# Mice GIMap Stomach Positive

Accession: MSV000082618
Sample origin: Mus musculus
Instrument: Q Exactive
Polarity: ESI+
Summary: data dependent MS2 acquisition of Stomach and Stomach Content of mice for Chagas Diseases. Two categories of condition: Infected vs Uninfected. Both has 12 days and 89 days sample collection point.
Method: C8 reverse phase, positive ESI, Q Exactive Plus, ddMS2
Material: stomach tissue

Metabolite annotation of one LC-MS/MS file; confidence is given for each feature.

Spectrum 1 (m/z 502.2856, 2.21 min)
55.0544 ... 92 = C4H7+
56.0497 ... 76 = C3H6N+
70.0651 ... 266 = C4H8N+
72.0807 ... 999 = C4H10N+
84.0442 ... 315 = C4H6NO+
84.0806 ... 464 = C5H10N+
86.0962 ... 551 = C5H12N+
102.0547 ... 221 = C4H8NO2+
110.0710 ... 123 = C5H8N3+
120.0805 ... 114 = C8H10N+
129.1019 ... 267 = C6H13N2O+
132.1016 ... 210 = C6H14NO2+
143.1176 ... 295 = C7H15N2O+
155.0811 ... 101 = C7H11N2O2+
171.1124 ... 361 = C8H15N2O2+
173.0917 ... 120 = C7H13N2O3+
201.0866 ... 168 = C8H13N2O4+
300.1546 ... 205 = C13H22N3O5+
314.1703 ... 63 = C14H24N3O5+
332.1807 ... 66 = C14H26N3O6+
371.1908 ... 151 = C16H27N4O6+
502.2853 ... 62 = C22H40N5O8+ precursor
Annotation?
Likely formula C22H39N5O8 ([M+H]+, ion C22H40N5O8+). Likely class: Carboxylic acids and derivatives.

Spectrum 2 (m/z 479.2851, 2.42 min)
60.0445 ... 26
69.0698 ... 62 = C5H9+
70.0651 ... 65 = C4H8N+
72.0806 ... 26
84.0443 ... 15
84.0806 ... 16
86.0962 ... 999 = C5H12N+
87.0550 ... 13
103.0539 ... 16
120.0805 ... 427 = C8H10N+
128.1066 ... 15
162.0910 ... 37
173.1281 ... 108 = C8H17N2O2+
201.1232 ... 39
207.1125 ... 63 = C11H15N2O2+
217.0970 ... 37
235.1074 ... 60 = C12H15N2O3+
245.1855 ... 128 = C12H25N2O3+
279.1697 ... 23
296.1963 ... 14
330.1804 ... 123 = C18H24N3O3+
348.1910 ... 17
Identity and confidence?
Likely formula C24H38N4O6 ([M+H]+, ion C24H39N4O6+).

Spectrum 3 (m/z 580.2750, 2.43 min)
69.0699 ... 90 = C5H9+
70.0651 ... 239 = C4H8N+
72.0807 ... 107 = C4H10N+
84.0443 ... 89 = C4H6NO+
84.0806 ... 74 = C5H10N+
86.0963 ... 999 = C5H12N+
110.0710 ... 86 = C5H8N3+
113.1071 ... 276 = C6H13N2+
120.0806 ... 162 = C8H10N+
130.0649 ... 269 = C9H8N+
132.0805 ... 247 = C9H10N+
141.1020 ... 652 = C7H13N2O+
159.0914 ... 569 = C10H11N2+
170.0597 ... 184 = C11H8NO+
187.0862 ... 117 = C11H11N2O+
227.1536 ... 56 = C15H19N2+
272.1753 ... 287 = C16H22N3O+
281.1127 ... 54 = C13H17N2O5+
285.0866 ... 65 = C15H13N2O4+
300.1700 ... 413 = C17H22N3O2+
302.1128 ... 82 = C15H16N3O4+
415.1967 ... 138 = C21H27N4O5+
What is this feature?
Likely formula C30H37N5O7 ([M+H]+, ion C30H38N5O7+). Likely class: Polypeptides.
Ranked candidates for C30H37N5O7 [M+H]+: CCC(C)C(N)C(=O)NC(Cc1c[nH]c2ccccc12)C(=O)NC(CC(=O)O)C(=O)NC(Cc1ccccc1)C(=O)O (in silico) 0.23; not listed 0.77

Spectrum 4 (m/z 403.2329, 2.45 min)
70.0651 ... 107 = C4H8N+
72.0807 ... 47 = C4H10N+
86.0963 ... 369 = C5H12N+
120.0805 ... 62 = C8H10N+
130.0649 ... 731 = C9H8N+
132.0806 ... 404 = C9H10N+
142.0649 ... 79 = C10H8N+
144.0806 ... 78 = C10H10N+
146.1173 ... 291 = C7H16NO2+
158.0962 ... 384 = C11H12N+
159.0914 ... 999 = C10H11N2+
168.0802 ... 54 = C12H10N+
170.0597 ... 507 = C11H8NO+
171.0914 ... 51 = C11H11N2+
185.1071 ... 106 = C12H13N2+
187.0861 ... 61 = C11H11N2O+
213.1019 ... 168 = C13H13N2O+
217.1542 ... 106 = C10H21N2O3+
230.1284 ... 384 = C13H16N3O+
241.0967 ... 206 = C14H13N2O2+
258.1233 ... 563 = C14H16N3O2+
386.2066 ... 128 = C21H28N3O4+
What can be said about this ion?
Likely formula C21H30N4O4 ([M+H]+, ion C21H31N4O4+). Likely class: Polypeptides.
Ranked candidates for C21H30N4O4 [M+H]+: COC(=O)C(CC(C)C)NC(=O)C(C)NC(=O)C(N)Cc1c[nH]c2ccccc12 0.43; not listed 0.57

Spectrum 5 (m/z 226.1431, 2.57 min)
55.0544 ... 33
67.0542 ... 249 = C5H7+
69.0698 ... 101 = C5H9+
76.0392 ... 327 = C2H6NO2+
81.0697 ... 249 = C6H9+
83.0489 ... 35
93.0697 ... 21
95.0489 ... 32
95.0853 ... 35
107.0853 ... 74 = C8H11+
109.0647 ... 32
109.1009 ... 999 = C8H13+
112.0754 ... 41 = C6H10NO+
123.1165 ... 267 = C9H15+
124.0755 ... 40 = C7H10NO+
133.1009 ... 35
151.1114 ... 95 = C10H15O+
158.0808 ... 68 = C7H12NO3+
170.0808 ... 66 = C8H12NO3+
180.1379 ... 127 = C11H18NO+
208.1327 ... 45 = C12H18NO2+
226.1430 ... 274 = C12H20NO3+ precursor
What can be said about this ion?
Composition C12H20NO3+; not identified further. Likely class: Carboxylic acids and derivatives.

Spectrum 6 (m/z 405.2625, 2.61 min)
81.0697 ... 137 = C6H9+
93.0696 ... 154 = C7H9+
95.0853 ... 131 = C7H11+
97.0646 ... 491 = C6H9O+
105.0696 ... 149 = C8H9+
107.0852 ... 129 = C8H11+
119.0852 ... 158 = C9H11+
121.0645 ... 118 = C8H9O+
143.0852 ... 115 = C11H11+
145.1008 ... 165 = C11H13+
157.1008 ... 139 = C12H13+
183.1165 ... 142 = C14H15+
209.1320 ... 308 = C16H17+
227.1425 ... 166 = C16H19O+
241.1581 ... 168 = C17H21O+
253.1580 ... 223
268.1815 ... 238 = C19H24O+•
333.2203 ... 296 = C24H29O+
351.2308 ... 551 = C24H31O2+
369.2414 ... 966 = C24H33O3+
387.2519 ... 457 = C24H35O4+
405.2626 ... 999 = C24H37O5+ precursor
Identity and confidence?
Likely formula C24H36O5 ([M+H]+, ion C24H37O5+). Likely class: Steroids and steroid derivatives.
Ranked candidates for C24H36O5 [M+H]+: 12alpha-hydroxy-3,7-diketocholanic acid, CC(CCC(=O)O)C1CCC2C3C(=O)CC4CC(=O)CCC4(C)C3CC(O)C12C 0.15; 3alpha,12alpha-Dihydroxy-6-oxo-5beta-chol-7-en-24-oic Acid, CC(CCC(=O)O)C1CCC2C3=CC(=O)C4CC(O)CCC4(C)C3CC(O)C21C 0.09; 6,7-diketolithocholic acid, CC(CCC(=O)O)C1CCC2C3C(=O)C(=O)C4CC(O)CCC4(C)C3CCC12C 0.04; 3alpha-Hydroxy-1,7-dioxo-5beta-cholan-24-oic Acid, CC(CCC(=O)O)C1CCC2C3C(=O)CC4CC(O)CC(=O)C4(C)C3CCC12C 0.04; 2beta,3beta-Dihydroxy-6-oxo-5alpha-chol-7-en-24-oic acid, CC(CCC(=O)O)C1CCC2C3=CC(=O)C4CC(O)C(O)CC4(C)C3CCC21C 0.03; not listed 0.65

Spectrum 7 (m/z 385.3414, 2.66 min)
55.0545 ... 135 = C4H7+
67.0543 ... 145 = C5H7+
69.0699 ... 85 = C5H9+
70.0651 ... 41 = C4H8N+
72.0807 ... 918 = C4H10N+
73.0646 ... 45 = C4H9O+
79.0541 ... 79 = C6H7+
81.0698 ... 168 = C6H9+
83.0854 ... 54 = C6H11+
93.0697 ... 92 = C7H9+
95.0854 ... 163 = C7H11+
97.1010 ... 31
98.0599 ... 54 = C5H8NO+
107.0853 ... 66 = C8H11+
109.1009 ... 74 = C8H13+
121.1010 ... 79 = C9H13+
135.1166 ... 56 = C10H15+
332.2944 ... 34
350.3046 ... 473 = C22H40NO2+
367.3311 ... 999 = C22H43N2O2+
368.3145 ... 31
385.3417 ... 746 = C22H45N2O3+ precursor
What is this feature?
Likely formula C22H44N2O3 ([M+H]+, ion C22H45N2O3+). Likely class: Fatty Acyls.

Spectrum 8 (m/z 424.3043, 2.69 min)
55.0544 ... 53 = C4H7+
67.0543 ... 59 = C5H7+
79.0541 ... 49 = C6H7+
81.0697 ... 90 = C6H9+
86.0963 ... 49
93.0699 ... 56 = C7H9+
95.0853 ... 108 = C7H11+
105.0695 ... 72 = C8H9+
107.0854 ... 62 = C8H11+
119.0854 ... 77 = C9H11+
120.0806 ... 73
121.1010 ... 47 = C9H13+
131.0856 ... 53 = C10H11+
133.1009 ... 57 = C10H13+
145.1010 ... 59 = C11H13+
159.1168 ... 70 = C12H15+
185.1328 ... 46 = C14H17+
211.1484 ... 54 = C16H19+
335.2378 ... 93
353.2465 ... 370 = C24H33O2+
371.2572 ... 999 = C24H35O3+
406.2620 ... 48
Which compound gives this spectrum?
Putatively 3-Dehydrocholic acid (C24H38O5, [M+NH4]+): C12(C)C(O)CC3C(C(O)CC4CC(=O)CCC43C)C1CCC2C(C)CCC(=O)O. (Lipids and lipid-like molecules > Steroids and steroid derivatives)

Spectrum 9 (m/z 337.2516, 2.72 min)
81.0697 ... 86 = C6H9+
85.0646 ... 65 = C5H9O+
95.0853 ... 59 = C7H11+
105.0696 ... 58 = C8H9+
119.0852 ... 59 = C9H11+
143.0852 ... 88 = C11H11+
145.0281 ... 73
155.0851 ... 77 = C12H11+
157.1008 ... 103 = C12H13+
169.1007 ... 71 = C13H13+
171.1163 ... 88 = C13H15+
177.0542 ... 157
183.1164 ... 185 = C14H15+
194.1086 ... 87
199.1477 ... 72 = C15H19+
209.1319 ... 999 = C16H17+
211.1476 ... 61 = C16H19+
223.1476 ... 83 = C17H19+
227.1425 ... 424 = C16H19O+
293.2256 ... 75 = C22H29+
319.2411 ... 583 = C24H31+
337.2515 ... 910 = C24H33O+ precursor
Best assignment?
Best ion formula, uncertain: C24H33O+. Possibly formed in the source.

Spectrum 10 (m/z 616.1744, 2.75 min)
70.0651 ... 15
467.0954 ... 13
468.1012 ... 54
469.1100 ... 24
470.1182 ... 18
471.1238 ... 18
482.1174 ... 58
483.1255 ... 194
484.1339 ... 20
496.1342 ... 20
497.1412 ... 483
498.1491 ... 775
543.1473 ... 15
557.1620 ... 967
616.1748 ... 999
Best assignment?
No annotation.

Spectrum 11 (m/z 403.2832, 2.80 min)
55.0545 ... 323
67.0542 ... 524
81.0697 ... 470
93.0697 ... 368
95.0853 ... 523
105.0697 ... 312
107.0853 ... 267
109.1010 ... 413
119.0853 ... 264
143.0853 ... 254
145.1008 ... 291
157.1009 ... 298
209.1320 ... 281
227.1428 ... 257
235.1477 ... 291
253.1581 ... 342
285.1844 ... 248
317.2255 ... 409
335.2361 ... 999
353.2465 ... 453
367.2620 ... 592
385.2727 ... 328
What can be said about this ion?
Not annotated.

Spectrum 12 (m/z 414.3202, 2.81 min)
55.0545 ... 105 = C4H7+
57.0701 ... 45 = C4H9+
60.0810 ... 119 = C3H10N+
67.0542 ... 267 = C5H7+
69.0699 ... 238 = C5H9+
79.0541 ... 47 = C6H7+
81.0698 ... 374 = C6H9+
83.0854 ... 98 = C6H11+
85.0283 ... 205 = C4H5O2+
93.0698 ... 58 = C7H9+
95.0854 ... 572 = C7H11+
97.1010 ... 117 = C7H13+
105.0698 ... 56 = C8H9+
107.0852 ... 58 = C8H11+
109.1010 ... 242 = C8H13+
111.1167 ... 68 = C8H15+
123.1166 ... 111 = C9H15+
137.1320 ... 51 = C10H17+
145.1006 ... 42 = C11H13+
193.1950 ... 43 = C14H25+
211.2057 ... 52 = C14H27O+
414.3214 ... 999 = C23H44NO5+ precursor
What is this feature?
Composition C23H44NO5+; not identified further.

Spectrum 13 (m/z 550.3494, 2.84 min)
60.0810 ... 162 = C3H10N+
67.0543 ... 36
69.0698 ... 16
70.0652 ... 22
71.0729 ... 62
79.0541 ... 21
81.0697 ... 35
86.0963 ... 577 = C5H12N+
91.0540 ... 16
93.0699 ... 28
95.0854 ... 31
98.9839 ... 36
104.1068 ... 877 = C5H14NO+
107.0852 ... 15
111.0438 ... 28
119.0853 ... 18
124.9996 ... 296 = C2H6O4P+
128.0704 ... 35
184.0731 ... 999 = C5H15NO4P+
307.2816 ... 21
500.3122 ... 40 = C26H47NO6P+
518.3231 ... 400 = C26H49NO7P+
What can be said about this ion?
Composition C27H53NO8P+; not identified further. Likely class: Glycerophospholipids.

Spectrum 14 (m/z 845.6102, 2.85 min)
81.0697 ... 123 = C6H9+
93.0696 ... 87 = C7H9+
95.0852 ... 119 = C7H11+
105.0696 ... 125 = C8H9+
107.0852 ... 109 = C8H11+
115.0750 ... 85 = C6H11O2+
119.0852 ... 119 = C9H11+
131.0851 ... 71 = C10H11+
133.1008 ... 105 = C10H13+
145.1007 ... 131 = C11H13+
147.1163 ... 81 = C11H15+
157.1007 ... 80 = C12H13+
159.1163 ... 126 = C12H15+
185.1319 ... 80 = C14H17+
199.1475 ... 103 = C15H19+
209.1320 ... 81 = C16H17+
213.1631 ... 125 = C16H21+
227.1426 ... 82 = C16H19O+
319.2410 ... 78 = C24H31+
337.2515 ... 123 = C24H33O+
369.2774 ... 999 = C25H37O2+
387.2880 ... 727 = C25H39O3+
Best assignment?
Composition C50H85O10+; not identified further. Likely class: Steroids and steroid derivatives.
Ranked candidates for C25H42O5 [2M+H]+: Cholic Acid, Methyl Ester, COC(=O)CCC(C)C1CCC2C3C(O)CC4CC(O)CCC4(C)C3CC(O)C12C 0.30; COC(=O)CCC(C)C1(O)CCC2C3C(O)CC4CC(O)CCC4(C)C3CCC21C 0.03; not listed 0.67

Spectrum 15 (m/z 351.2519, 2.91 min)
55.0544 ... 275 = C4H7+
57.0337 ... 212 = C3H5O+
67.0542 ... 706 = C5H7+
69.0698 ... 300 = C5H9+
71.0854 ... 577 = C5H11+
79.0541 ... 496 = C6H7+
81.0333 ... 315 = C5H5O+
81.0697 ... 721 = C6H9+
91.0540 ... 386 = C7H7+
93.0697 ... 629 = C7H9+
95.0489 ... 277 = C6H7O+
95.0853 ... 418 = C7H11+
99.0803 ... 252 = C6H11O+
105.0696 ... 318 = C8H9+
107.0853 ... 363 = C8H11+
119.0852 ... 220 = C9H11+
121.1008 ... 224 = C9H13+
135.1166 ... 310 = C10H15+
151.1114 ... 362 = C10H15O+
179.1426 ... 739 = C12H19O+
277.2156 ... 982 = C18H29O2+
351.2520 ... 999 = C21H35O4+ precursor
Identity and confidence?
Composition C21H35O4+; not identified further.

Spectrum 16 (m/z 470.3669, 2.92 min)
55.0544 ... 44 = C4H7+
57.0701 ... 214 = C4H9+
62.0602 ... 71
69.0698 ... 58 = C5H9+
71.0855 ... 374 = C5H11+
73.0646 ... 54 = C4H9O+
81.0697 ... 42 = C6H9+
85.0282 ... 141 = C4H5O2+
85.1010 ... 190 = C6H13+
86.0962 ... 87
87.0439 ... 42 = C4H7O2+
89.0595 ... 999 = C4H9O2+
104.1068 ... 45
117.0907 ... 45 = C6H13O2+
133.0856 ... 508 = C6H13O3+
177.1118 ... 157 = C8H17O4+
215.2002 ... 105 = C13H27O2+
221.1381 ... 48 = C10H21O5+
259.2267 ... 68
327.2005 ... 140 = C14H31O8+
356.2649 ... 48
453.3410 ... 291 = C23H49O8+
What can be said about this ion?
Likely formula C23H48O8 ([M+NH4]+, ion C23H52NO8+). Likely class: Organooxygen compounds.
Ranked candidates for C23H48O8 [M+NH4]+: CCCCCCCCCOCCOCCOCCOCCOCCOCCOCCO 0.46; not listed 0.54

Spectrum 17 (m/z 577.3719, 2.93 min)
69.0698 ... 159 = C5H9+
79.0540 ... 93 = C6H7+
81.0697 ... 192 = C6H9+
85.0282 ... 120 = C4H5O2+
93.0697 ... 97 = C7H9+
95.0125 ... 241 = C5H3O2+
95.0853 ... 171 = C7H11+
97.0646 ... 737 = C6H9O+
105.0696 ... 97 = C8H9+
107.0852 ... 100 = C8H11+
109.0645 ... 726 = C7H9O+
109.1009 ... 91 = C8H13+
119.0852 ... 95 = C9H11+
123.0801 ... 125 = C8H11O+
133.1008 ... 95 = C10H13+
141.0178 ... 999 = C6H5O4+
147.1164 ... 76 = C11H15+
159.1163 ... 93 = C12H15+
257.1893 ... 191 = C18H25O+
365.3191 ... 88 = C27H41+
383.3296 ... 957 = C27H43O+
401.3401 ... 483 = C27H45O2+
What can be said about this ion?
Likely formula C33H52O8 ([M+H]+, ion C33H53O8+). Likely class: Steroids and steroid derivatives.

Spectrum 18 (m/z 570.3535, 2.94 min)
60.0809 ... 80 = C3H10N+
71.0729 ... 32
86.0962 ... 347 = C5H12N+
98.9839 ... 37
104.1067 ... 113 = C5H14NO+
124.9995 ... 245 = C2H6O4P+
184.0730 ... 999 = C5H15NO4P+
552.3423 ... 12
570.3546 ... 32 = C30H53NO7P+ precursor
What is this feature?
Lipid: LPC 22:5 (C30H52NO7P, [M+H]+).

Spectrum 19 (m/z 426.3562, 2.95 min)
55.0544 ... 28
60.0809 ... 109 = C3H10N+
67.0543 ... 31
69.0698 ... 37
81.0697 ... 45 = C6H9+
85.0282 ... 999 = C4H5O2+
93.0697 ... 33
95.0853 ... 51 = C7H11+
105.0696 ... 31
107.0854 ... 36
109.1010 ... 28
119.0853 ... 29
144.1015 ... 30
145.1010 ... 31
149.0959 ... 58 = C10H13O+
150.0992 ... 34
159.1165 ... 27
189.1271 ... 32
213.1633 ... 29
355.2622 ... 263
373.2727 ... 136
426.3567 ... 562 = C25H48NO4+ precursor
Which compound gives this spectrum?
acylcarnitine; CAR 18:1; C25H47NO4; [M+H]+. Double-bond position and branching are not determined.

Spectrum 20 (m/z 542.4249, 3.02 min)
55.0544 ... 38
57.0701 ... 394 = C4H9+
71.0854 ... 235 = C5H11+
73.0647 ... 63 = C4H9O+
85.1010 ... 180 = C6H13+
86.0962 ... 107
87.0438 ... 55 = C4H7O2+
89.0595 ... 999 = C4H9O2+
97.1009 ... 36
104.1067 ... 203
117.0908 ... 56 = C6H13O2+
130.0862 ... 31
133.0856 ... 503 = C6H13O3+
146.9814 ... 32
177.1117 ... 179 = C8H17O4+
221.1376 ... 45 = C10H21O5+
243.2314 ... 91 = C15H31O2+
287.2574 ... 70 = C17H35O3+
371.2268 ... 92 = C16H35O9+
483.2470 ... 81
525.3986 ... 151 = C27H57O9+
542.4226 ... 32 = C27H60NO9+ precursor
Annotation?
Composition C27H60NO9+; not identified further. Likely class: Organooxygen compounds.

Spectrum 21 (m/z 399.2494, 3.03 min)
53.0025 ... 16
55.0544 ... 316 = C4H7+
57.0701 ... 780 = C4H9+
59.0493 ... 52 = C3H7O+
81.0698 ... 14
83.0853 ... 197 = C6H11+
95.0852 ... 12
98.9840 ... 212 = H4O4P+
101.0959 ... 184 = C6H13O+
107.0852 ... 12
109.1011 ... 11
124.9996 ... 51 = C2H6O4P+
142.1223 ... 20
143.0101 ... 107 = C2H8O5P+
199.0726 ... 999 = C6H16O5P+
225.0884 ... 26 = C8H18O5P+
243.0984 ... 38 = C8H20O6P+
299.1611 ... 579 = C12H28O6P+
381.3151 ... 14
399.2487 ... 136 = C18H40O7P+ precursor
What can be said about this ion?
Neutral formula C18H39O7P ([M+H]+); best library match Tri(butoxyethyl)phosphate, SMILES CCCCOCCOP(=O)(OCCOCCCC)OCCOCCCC. (Organic acids and derivatives / Organic phosphoric acids and derivatives)

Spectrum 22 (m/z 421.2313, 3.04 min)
57.0701 ... 21
67.0542 ... 6
81.0698 ... 9
86.0962 ... 6
93.0697 ... 6
95.0854 ... 9
107.0852 ... 6
109.1009 ... 6
141.0884 ... 12 = C6H14NaO2+
146.9814 ... 155 = C2H5NaO4P+
155.0099 ... 7
203.0436 ... 12 = C6H13NaO4P+
221.0545 ... 57 = C6H15NaO5P+
296.1469 ... 6
302.1850 ... 8
321.1429 ... 123 = C12H27NaO6P+
376.2584 ... 89
421.2313 ... 999 = C18H39NaO7P+ precursor
Best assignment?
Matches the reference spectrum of Tri(butoxyethyl)phosphate. Formula C18H39O7P, ion [M+Na]+, structure CCCCOCCOP(=O)(OCCOCCCC)OCCOCCCC.

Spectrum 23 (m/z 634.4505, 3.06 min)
57.0701 ... 248 = C4H9+
71.0855 ... 380 = C5H11+
85.1010 ... 201 = C6H13+
86.0962 ... 96
87.0439 ... 206 = C4H7O2+
89.0595 ... 999 = C4H9O2+
91.0540 ... 185 = C7H7+
93.0698 ... 111 = C7H9+
105.0696 ... 69 = C8H9+
119.0853 ... 71 = C9H11+
121.0645 ... 258 = C8H9O+
131.0699 ... 88 = C6H11O3+
133.0857 ... 671 = C6H13O3+
147.0800 ... 128 = C10H11O+
149.0958 ... 65 = C10H13O+
165.0909 ... 111 = C10H13O2+
177.1119 ... 176 = C8H17O4+
184.0727 ... 125 = C9H12O4+•
247.2050 ... 213 = C17H27O+
291.2312 ... 309 = C19H31O2+
335.2564 ... 88 = C21H35O3+
617.4212 ... 100
What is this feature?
Composition C33H64NO10+; not identified further.

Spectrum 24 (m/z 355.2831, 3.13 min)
55.0544 ... 330 = C4H7+
67.0542 ... 739 = C5H7+
69.0698 ... 274 = C5H9+
79.0540 ... 328 = C6H7+
81.0697 ... 999 = C6H9+
83.0853 ... 266 = C6H11+
91.0540 ... 272 = C7H7+
93.0696 ... 466 = C7H9+
95.0853 ... 898 = C7H11+
105.0696 ... 466 = C8H9+
107.0852 ... 479 = C8H11+
109.1009 ... 434 = C8H13+
119.0852 ... 462 = C9H11+
121.1008 ... 336 = C9H13+
133.1008 ... 407 = C10H13+
145.1008 ... 363 = C11H13+
147.1164 ... 303 = C11H15+
159.1163 ... 324 = C12H15+
161.1320 ... 259 = C12H17+
245.2256 ... 422 = C18H29+
263.2363 ... 452 = C18H31O+
337.2777 ... 290
What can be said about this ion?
Composition C21H39O4+; not identified further.

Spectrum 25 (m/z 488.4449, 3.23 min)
57.0700 ... 111 = C4H9+
67.0542 ... 47 = C5H7+
69.0698 ... 37 = C5H9+
70.0649 ... 42 = C4H8N+
71.0853 ... 57 = C5H11+
81.0697 ... 60 = C6H9+
84.0808 ... 57 = C5H10N+
85.1010 ... 30 = C6H13+
86.0963 ... 76 = C5H12N+
109.0646 ... 64 = C7H9O+
116.0704 ... 32 = C5H10NO2+
120.0805 ... 37 = C8H10N+
137.0595 ... 366 = C8H9O2+
149.0596 ... 33 = C9H9O2+
159.0800 ... 69 = C11H11O+
163.0754 ... 40 = C10H11O2+
173.0957 ... 166 = C12H13O+
177.0906 ... 43 = C11H13O2+
191.1066 ... 38 = C12H15O2+
453.4076 ... 45 = C32H53O+
471.4203 ... 90 = C32H55O2+
488.4449 ... 999 = C32H58NO2+ precursor
Best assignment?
Formula only (level 4): ion C32H58NO2+; adduct uncertain.
